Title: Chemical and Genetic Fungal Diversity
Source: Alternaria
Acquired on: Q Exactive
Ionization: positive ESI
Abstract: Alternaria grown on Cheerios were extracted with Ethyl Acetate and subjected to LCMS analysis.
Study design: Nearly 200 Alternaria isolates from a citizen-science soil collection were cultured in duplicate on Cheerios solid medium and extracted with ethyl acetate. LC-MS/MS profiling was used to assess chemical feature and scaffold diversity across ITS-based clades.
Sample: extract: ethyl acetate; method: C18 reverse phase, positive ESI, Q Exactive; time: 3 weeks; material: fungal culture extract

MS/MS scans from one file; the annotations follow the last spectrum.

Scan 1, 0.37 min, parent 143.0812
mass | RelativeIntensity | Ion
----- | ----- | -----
55.0180 | 92 | C3H3O+
56.0496 | 46 | C3H6N+
58.0653 | 114 | C3H8N+
70.0650 | 99 | C4H8N+
81.0697 | 36 | 
84.0442 | 161 | C4H6NO+
84.0807 | 56 | C5H10N+
84.9595 | 39 | 
86.0598 | 160 | C4H8NO+
97.0282 | 81 | C5H5O2+
97.0647 | 41 | 
98.0598 | 299 | C5H8NO+
100.0390 | 40 | C4H6NO2+
102.0547 | 67 | C4H8NO2+
115.0863 | 237 | C5H11N2O+
125.0230 | 209 | 
126.0546 | 51 | C6H8NO2+
143.0811 | 1000 | C6H11N2O2+ (precursor)
Scan 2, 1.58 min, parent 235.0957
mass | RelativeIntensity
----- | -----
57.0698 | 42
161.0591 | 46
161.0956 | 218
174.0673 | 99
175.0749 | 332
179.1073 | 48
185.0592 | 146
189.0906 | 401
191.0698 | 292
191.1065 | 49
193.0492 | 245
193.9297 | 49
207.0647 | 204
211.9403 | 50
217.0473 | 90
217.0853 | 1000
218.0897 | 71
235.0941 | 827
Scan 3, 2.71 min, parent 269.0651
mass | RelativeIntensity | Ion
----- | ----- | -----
95.0125 | 53 | C5H3O2+
115.0864 | 55 | 
136.0615 | 41 | 
137.0591 | 26 | C8H9O2+
167.0699 | 98 | C9H11O3+
177.0540 | 38 | C10H9O3+
177.1268 | 26 | 
187.0384 | 25 | 
205.0491 | 594 | C11H9O4+
206.0518 | 42 | 
209.1290 | 47 | 
223.0595 | 280 | C11H11O5+
227.0903 | 51 | 
233.0438 | 653 | C12H9O5+
234.0473 | 43 | 
236.0309 | 51 | 
251.0543 | 259 | C12H11O6+
269.0649 | 1000 | C12H13O7+ (precursor)

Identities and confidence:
1 (143.0812): Ion formula C6H11N2O2+; adduct and structure open.
2 (235.0957): Not annotated.
3 (269.0651): Likely formula C12H12O7 ([M+H]+, ion C12H13O7+). Estimated probability 0.81.
